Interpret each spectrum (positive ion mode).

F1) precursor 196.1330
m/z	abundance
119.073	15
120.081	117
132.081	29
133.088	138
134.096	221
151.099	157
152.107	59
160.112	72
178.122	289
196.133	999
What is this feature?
Putatively 2,2'-[(4-Methylphenyl)imino]diethanol (C11H17NO2, [M+H]+): C(O)CN(CCO)c1ccc(C)cc1. Retention time: 68 s.
Peaks: 196.133: C11H18NO2+ precursor; 178.122: C11H16NO+; 160.112: C11H14N+; 152.107: C9H14NO+; 151.099: C9H13NO+•; 134.096: C9H12N+; 132.081: C9H10N+; 120.081: C8H10N+

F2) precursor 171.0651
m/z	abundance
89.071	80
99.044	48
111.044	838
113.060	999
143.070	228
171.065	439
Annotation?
Ion formula C8H11O4+; adduct and structure open. Retention time: 91 s.
Peaks: 171.065: C8H11O4+ precursor; 143.070: C7H11O3+; 113.060: C6H9O2+; 111.044: C6H7O2+; 99.044: C5H7O2+

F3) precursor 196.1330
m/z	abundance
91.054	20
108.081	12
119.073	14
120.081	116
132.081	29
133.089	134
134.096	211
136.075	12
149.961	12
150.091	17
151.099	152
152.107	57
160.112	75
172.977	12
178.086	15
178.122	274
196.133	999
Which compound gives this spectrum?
Level 2: 2,2'-[(4-Methylphenyl)imino]diethanol | C11H17NO2 | [M+H]+ | C(CO)N(CCO)c1ccc(C)cc1. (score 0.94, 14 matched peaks). Retention time: 87 s.
Peaks: 196.133: C11H18NO2+ precursor; 178.122: C11H16NO+; 160.112: C11H14N+; 152.107: C9H14NO+; 151.099: C9H13NO+•; 150.091: C9H12NO+; 134.096: C9H12N+; 132.081: C9H10N+; 120.081: C8H10N+; 108.081: C7H10N+; 91.054: C7H7+

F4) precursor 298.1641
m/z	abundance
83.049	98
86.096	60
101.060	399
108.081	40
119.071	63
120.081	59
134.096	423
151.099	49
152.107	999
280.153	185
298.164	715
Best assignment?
Likely formula C15H23NO5 ([M+H]+, ion C15H24NO5+). Retention time: 105 s.
Peaks: 298.164: C15H24NO5+ precursor; 280.153: C15H22NO4+; 152.107: C9H14NO+; 134.096: C9H12N+; 120.081: C8H10N+; 108.081: C7H10N+; 101.060: C5H9O2+; 86.096: C5H12N+; 83.049: C5H7O+

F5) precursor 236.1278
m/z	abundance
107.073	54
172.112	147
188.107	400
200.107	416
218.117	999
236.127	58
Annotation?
Likely formula C13H17NO3 ([M+H]+, ion C13H18NO3+). Retention time: 132 s.
Peaks: 236.127: C13H18NO3+ precursor; 218.117: C13H16NO2+; 200.107: C13H14NO+; 188.107: C12H14NO+; 172.112: C12H14N+

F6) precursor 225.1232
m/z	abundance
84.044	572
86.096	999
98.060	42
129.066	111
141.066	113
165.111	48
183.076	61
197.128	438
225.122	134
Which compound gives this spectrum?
Ion formula C11H17N2O3+; adduct and structure open. Likely class: Carboxylic acids and derivatives. Retention time: 85 s.
Peaks: 225.122: C11H17N2O3+ precursor; 197.128: C10H17N2O2+; 183.076: C8H11N2O3+; 141.066: C6H9N2O2+; 129.066: C5H9N2O2+; 98.060: C5H8NO+; 86.096: C5H12N+; 84.044: C4H6NO+

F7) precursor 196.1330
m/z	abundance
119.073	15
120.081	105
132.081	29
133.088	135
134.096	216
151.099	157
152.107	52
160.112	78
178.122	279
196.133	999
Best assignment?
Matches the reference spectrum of 2,2'-[(4-Methylphenyl)imino]diethanol. Formula C11H17NO2, ion [M+H]+, structure c1(C)ccc(N(CCO)CCO)cc1. Retention time: 80 s.
Peaks: 196.133: C11H18NO2+ precursor; 178.122: C11H16NO+; 160.112: C11H14N+; 152.107: C9H14NO+; 151.099: C9H13NO+•; 134.096: C9H12N+; 132.081: C9H10N+; 120.081: C8H10N+

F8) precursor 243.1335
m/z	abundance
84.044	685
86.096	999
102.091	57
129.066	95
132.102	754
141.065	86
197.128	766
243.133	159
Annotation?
Ion formula C11H19N2O4+; adduct and structure open. Likely class: Carboxylic acids and derivatives. Retention time: 114 s.
Peaks: 243.133: C11H19N2O4+ precursor; 197.128: C10H17N2O2+; 141.065: C6H9N2O2+; 132.102: C6H14NO2+; 129.066: C5H9N2O2+; 102.091: C5H12NO+; 86.096: C5H12N+; 84.044: C4H6NO+

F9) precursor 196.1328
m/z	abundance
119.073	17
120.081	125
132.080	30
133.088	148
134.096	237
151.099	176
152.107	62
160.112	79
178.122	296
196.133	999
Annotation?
[M+H]+ of 2,2'-[(4-Methylphenyl)imino]diethanol (C11H17NO2); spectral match. Cc1ccc(N(CCO)CCO)cc1 A positional isomer or stereoisomer could give the same spectrum. Retention time: 56 s.
Peaks: 196.133: C11H18NO2+ precursor; 178.122: C11H16NO+; 160.112: C11H14N+; 152.107: C9H14NO+; 151.099: C9H13NO+•; 134.096: C9H12N+; 132.080: C9H10N+; 120.081: C8H10N+

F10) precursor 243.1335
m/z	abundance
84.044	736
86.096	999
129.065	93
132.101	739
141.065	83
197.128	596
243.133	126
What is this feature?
Ion formula C11H19N2O4+; adduct and structure open. Likely class: Carboxylic acids and derivatives. Retention time: 109 s.
Peaks: 243.133: C11H19N2O4+ precursor; 197.128: C10H17N2O2+; 141.065: C6H9N2O2+; 132.101: C6H14NO2+; 129.065: C5H9N2O2+; 86.096: C5H12N+; 84.044: C4H6NO+

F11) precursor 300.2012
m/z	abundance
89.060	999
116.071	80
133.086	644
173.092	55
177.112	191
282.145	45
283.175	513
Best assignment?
[M+NH4]+ of C12H26O7: Hexaethylene glycol, OCCOCCOCCOCCOCCOCCO. Likely class: Organooxygen compounds. Retention time: 86 s.
Peaks: 283.175: C12H27O7+; 133.086: C6H13O3+; 89.060: C4H9O2+
Chance of each structure for C12H26O7 [M+NH4]+: 0.94 Hexaethylene glycol, OCCOCCOCCOCCOCCOCCO; 0.06 other

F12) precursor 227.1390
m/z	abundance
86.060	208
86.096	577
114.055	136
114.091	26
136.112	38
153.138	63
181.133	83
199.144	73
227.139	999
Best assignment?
Likely formula C11H18N2O3 ([M+H]+, ion C11H19N2O3+). Retention time: 94 s.
Peaks: 227.139: C11H19N2O3+ precursor; 199.144: C10H19N2O2+; 181.133: C10H17N2O+; 153.138: C9H17N2+; 136.112: C9H14N+; 114.091: C6H12NO+; 114.055: C5H8NO2+; 86.096: C5H12N+; 86.060: C4H8NO+
Chance of each structure for C11H18N2O3 [M+H]+: 0.27 CC(C)CC1NC(=O)C2C(O)CCN2C1=O; 0.12 cyclo(L-Leu-L-4-Hyp), CC(C)CC1NC(=O)C2CC(O)CN2C1=O; 0.09 cyclo(2-Hydroxy-Pro-Leu), CC(C)CC1NC(=O)C2(O)CCCN2C1=O; 0.06 CCC(C)C1NC(=O)C2C(O)CCN2C1=O; 0.06 CC(C)CC1N=C(O)C2CCC(O)N2C1=O; 0.40 other

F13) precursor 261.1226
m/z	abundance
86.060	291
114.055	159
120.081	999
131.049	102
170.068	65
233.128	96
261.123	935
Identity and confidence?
Tentative: cyclo(Phe-4-Hyp) (C14H16N2O3, [M+H]+), O=C1NC(Cc2ccccc2)C(=O)N2CC(O)CC12, or a close isomer. Belongs to Organic acids and derivatives / Carboxylic acids and derivatives. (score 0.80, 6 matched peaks). Retention time: 114 s.
Peaks: 261.123: C14H17N2O3+ precursor; 233.128: C13H17N2O2+; 131.049: C9H7O+; 120.081: C8H10N+; 114.055: C5H8NO2+

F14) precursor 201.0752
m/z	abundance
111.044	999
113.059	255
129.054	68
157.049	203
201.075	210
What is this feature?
Ion formula C9H13O5+; adduct and structure open. Retention time: 56 s.
Peaks: 201.075: C9H13O5+ precursor; 157.049: C7H9O4+; 129.054: C6H9O3+; 113.059: C6H9O2+; 111.044: C6H7O2+

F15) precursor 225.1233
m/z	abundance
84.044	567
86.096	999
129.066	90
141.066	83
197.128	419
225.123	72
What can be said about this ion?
Ion formula C11H17N2O3+; adduct and structure open. Retention time: 79 s.
Peaks: 225.123: C11H17N2O3+ precursor; 197.128: C10H17N2O2+; 141.066: C6H9N2O2+; 129.066: C5H9N2O2+; 86.096: C5H12N+; 84.044: C4H6NO+
Chance of each structure: 0.14 Pyroglutamylleucine, CC(C)CC(NC(=O)C1CCC(=O)N1)C(=O)O as [M+H-H2O]+; 0.13 CC(C)CC1NC(=O)C(CCC(=O)O)NC1=O as [M+H-H2O]+; 0.03 CC(C)CC1NC(=O)C2CC(=O)CN2C1=O as [M+H]+ (in silico); 0.70 other

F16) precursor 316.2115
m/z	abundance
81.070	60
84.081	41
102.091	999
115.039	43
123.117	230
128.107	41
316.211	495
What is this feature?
Likely formula C16H29NO5 ([M+H]+, ion C16H30NO5+). Likely class: Fatty Acyls. Retention time: 100 s.
Peaks: 316.211: C16H30NO5+ precursor; 128.107: C7H14NO+; 123.117: C9H15+; 115.039: C5H7O3+; 102.091: C5H12NO+; 84.081: C5H10N+; 81.070: C6H9+
Chance of each structure for C16H29NO5 [M+H]+: 0.11 COC(=O)CCC(=O)OCCN1C(C)(C)CC(O)CC1(C)C; 0.03 CC1(C)CC(OC(=O)CCCC(=O)O)CC(C)(C)N1CCO (in silico); 0.03 COC(=O)CCC(=O)OC1CC(C)(C)N(CCO)C(C)(C)C1 (in silico); 0.83 other

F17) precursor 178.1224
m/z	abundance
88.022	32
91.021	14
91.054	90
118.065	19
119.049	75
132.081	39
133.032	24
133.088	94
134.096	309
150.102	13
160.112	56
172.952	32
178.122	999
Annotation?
Ion formula C11H16NO+; adduct and structure open. Retention time: 60 s.
Peaks: 178.122: C11H16NO+ precursor; 160.112: C11H14N+; 134.096: C9H12N+; 132.081: C9H10N+; 119.049: C8H7O+; 118.065: C8H8N+; 91.054: C7H7+

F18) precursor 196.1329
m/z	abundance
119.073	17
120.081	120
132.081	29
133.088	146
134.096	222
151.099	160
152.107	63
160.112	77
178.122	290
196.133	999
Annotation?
Neutral formula C11H17NO2 ([M+H]+); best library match 2,2'-[(4-Methylphenyl)imino]diethanol, SMILES Cc1ccc(N(CCO)CCO)cc1. Regioisomers cannot be ruled out by MS2. Retention time: 61 s.
Peaks: 196.133: C11H18NO2+ precursor; 178.122: C11H16NO+; 160.112: C11H14N+; 152.107: C9H14NO+; 151.099: C9H13NO+•; 134.096: C9H12N+; 132.081: C9H10N+; 120.081: C8H10N+

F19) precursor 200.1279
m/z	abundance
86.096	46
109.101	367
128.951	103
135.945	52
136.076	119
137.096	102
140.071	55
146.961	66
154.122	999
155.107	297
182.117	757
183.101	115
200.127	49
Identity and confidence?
Likely formula C10H17NO3 ([M+H]+, ion C10H18NO3+). Retention time: 98 s.
Peaks: 200.127: C10H18NO3+ precursor; 183.101: C10H15O3+; 182.117: C10H16NO2+; 155.107: C9H15O2+; 154.122: C9H16NO+; 140.071: C7H10NO2+; 137.096: C9H13O+; 136.076: C8H10NO+; 109.101: C8H13+; 86.096: C5H12N+

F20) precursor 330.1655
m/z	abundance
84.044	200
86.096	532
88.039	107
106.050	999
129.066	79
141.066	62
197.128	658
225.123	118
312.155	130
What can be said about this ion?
Ion formula C14H24N3O6+; adduct and structure open. Likely class: Carboxylic acids and derivatives. Retention time: 71 s.
Peaks: 312.155: C14H22N3O5+; 225.123: C11H17N2O3+; 197.128: C10H17N2O2+; 141.066: C6H9N2O2+; 129.066: C5H9N2O2+; 106.050: C3H8NO3+; 88.039: C3H6NO2+; 86.096: C5H12N+; 84.044: C4H6NO+
Chance of each structure: 0.12 Glu-Leu-Ser, CC(C)CC(NC(=O)C(N)CCC(=O)O)C(=O)NC(CO)C(=O)O as [M+H-H2O]+; 0.07 CC(C)CC(NC(=O)C1CCC(=O)N1)C(=O)NC(CO)C(=O)O as [M+H]+ (in silico); 0.04 Glu-Ile-Ser, CCC(C)C(NC(=O)C(N)CCC(=O)O)C(=O)NC(CO)C(=O)O as [M+H-H2O]+; 0.77 other

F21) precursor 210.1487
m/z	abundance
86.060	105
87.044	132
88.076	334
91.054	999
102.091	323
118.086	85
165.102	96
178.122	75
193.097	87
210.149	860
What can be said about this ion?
Ion formula C12H20NO2+; adduct and structure open. Likely class: Benzene and substituted derivatives. Retention time: 63 s.
Peaks: 210.149: C12H20NO2+ precursor; 178.122: C11H16NO+; 118.086: C5H12NO2+; 102.091: C5H12NO+; 91.054: C7H7+; 88.076: C4H10NO+; 87.044: C4H7O2+; 86.060: C4H8NO+
Chance of each structure: 0.34 2-methoxy-N-(2-phenylmethoxyethyl)ethanamine, COCCNCCOCc1ccccc1 as [M+H]+; 0.06 benzyl-bis(2-hydroxyethyl)-methylazanium, C[N+](CCO)(CCO)Cc1ccccc1 as [M]+; 0.06 2-[benzyl(2-methoxyethyl)amino]ethanol, COCCN(CCO)Cc1ccccc1 as [M+H]+; 0.54 other

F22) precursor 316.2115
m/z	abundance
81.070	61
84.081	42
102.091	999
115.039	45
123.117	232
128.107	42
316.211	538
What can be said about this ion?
Likely formula C16H29NO5 ([M+H]+, ion C16H30NO5+). Likely class: Fatty Acyls. Retention time: 95 s.
Peaks: 316.211: C16H30NO5+ precursor; 128.107: C7H14NO+; 123.117: C9H15+; 115.039: C5H7O3+; 102.091: C5H12NO+; 84.081: C5H10N+; 81.070: C6H9+
Chance of each structure for C16H29NO5 [M+H]+: 0.11 COC(=O)CCC(=O)OCCN1C(C)(C)CC(O)CC1(C)C; 0.03 CC1(C)CC(OC(=O)CCCC(=O)O)CC(C)(C)N1CCO (in silico); 0.03 COC(=O)CCC(=O)OC1CC(C)(C)N(CCO)C(C)(C)C1 (in silico); 0.83 other

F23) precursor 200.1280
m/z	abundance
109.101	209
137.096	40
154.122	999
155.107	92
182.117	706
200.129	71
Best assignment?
Likely formula C10H17NO3 ([M+H]+, ion C10H18NO3+). Retention time: 92 s.
Peaks: 200.129: C10H18NO3+ precursor; 182.117: C10H16NO2+; 155.107: C9H15O2+; 154.122: C9H16NO+; 137.096: C9H13O+; 109.101: C8H13+

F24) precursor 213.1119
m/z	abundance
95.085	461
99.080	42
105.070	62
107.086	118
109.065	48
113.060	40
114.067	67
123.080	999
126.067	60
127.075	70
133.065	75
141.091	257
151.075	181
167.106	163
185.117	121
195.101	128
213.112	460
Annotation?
Level 3: related to the [M+H]+ ion of Cantharidin, CC12C(=O)OC(=O)C1(C)C1CCC2O1, with +CH4 (+16.0313 Da). That gives C11H16O4 ([M+H]+). The link is tentative. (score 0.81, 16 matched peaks). Retention time: 152 s.
Peaks: 213.112: C11H17O4+ precursor; 195.101: C11H15O3+; 185.117: C10H17O3+; 167.106: C10H15O2+; 151.075: C9H11O2+; 141.091: C8H13O2+; 133.065: C9H9O+; 123.080: C8H11O+; 109.065: C7H9O+; 107.086: C8H11+; 105.070: C8H9+; 99.080: C6H11O+; 95.085: C7H11+

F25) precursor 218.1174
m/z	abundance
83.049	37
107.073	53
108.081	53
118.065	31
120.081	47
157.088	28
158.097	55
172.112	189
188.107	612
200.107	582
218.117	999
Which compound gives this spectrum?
Ion formula C13H16NO2+; adduct and structure open. Retention time: 116 s.
Peaks: 218.117: C13H16NO2+ precursor; 200.107: C13H14NO+; 188.107: C12H14NO+; 172.112: C12H14N+; 158.097: C11H12N+; 120.081: C8H10N+; 118.065: C8H8N+; 108.081: C7H10N+; 83.049: C5H7O+

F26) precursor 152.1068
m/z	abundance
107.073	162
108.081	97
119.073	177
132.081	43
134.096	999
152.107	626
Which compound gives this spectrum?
Ion formula C9H14NO+; adduct and structure open. Retention time: 58 s.
Peaks: 152.107: C9H14NO+ precursor; 134.096: C9H12N+; 119.073: C8H9N+•; 108.081: C7H10N+; 107.073: C7H9N+•

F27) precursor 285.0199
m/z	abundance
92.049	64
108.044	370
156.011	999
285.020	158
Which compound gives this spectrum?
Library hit: Sulfachloropyridazine; C10H9ClN4O2S; [M+H]+; Nc1ccc(S(=O)(=O)Nc2ccc(Cl)nn2)cc1. Regioisomers cannot be ruled out by MS2. Retention time: 135 s.
Peaks: 285.020: C10H10ClN4O2S+ precursor; 156.011: C6H6NO2S+; 108.044: C6H6NO+; 92.049: C6H6N+

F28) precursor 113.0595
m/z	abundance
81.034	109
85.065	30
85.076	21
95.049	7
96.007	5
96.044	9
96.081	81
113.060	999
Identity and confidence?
Likely formula C6H8O2 ([M+H]+, ion C6H9O2+). Retention time: 108 s.
Peaks: 113.060: C6H9O2+ precursor; 95.049: C6H7O+; 85.065: C5H9O+; 81.034: C5H5O+
Chance of each structure for C6H8O2 [M+H]+: 0.44 2-(Methoxymethyl)furan, COCc1ccco1; 0.19 methyl 3-methylcyclopropene-1-carboxylate, COC(=O)C1=CC1C; 0.03 4-methoxypenta-2,4-dienal, C=C(C=CC=O)OC; 0.34 other

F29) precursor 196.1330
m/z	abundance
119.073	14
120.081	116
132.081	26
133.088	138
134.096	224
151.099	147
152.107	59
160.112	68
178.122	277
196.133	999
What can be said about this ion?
Level 2: 2,2'-[(4-Methylphenyl)imino]diethanol | C11H17NO2 | [M+H]+ | c1cc(N(CCO)CCO)ccc1C. Retention time: 74 s.
Peaks: 196.133: C11H18NO2+ precursor; 178.122: C11H16NO+; 160.112: C11H14N+; 152.107: C9H14NO+; 151.099: C9H13NO+•; 134.096: C9H12N+; 132.081: C9H10N+; 120.081: C8H10N+

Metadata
Organism: Homo sapiens
MS platform: Q Exactive
Preparation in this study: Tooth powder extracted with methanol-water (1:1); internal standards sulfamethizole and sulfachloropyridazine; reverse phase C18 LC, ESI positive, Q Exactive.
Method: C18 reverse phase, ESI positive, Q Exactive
Extract: methanol-water (1:1)
Material: tooth powder
Clinical group: no disease reported
Project: phase2 1000 teeth
Keywords: Teeth, Stains
MassIVE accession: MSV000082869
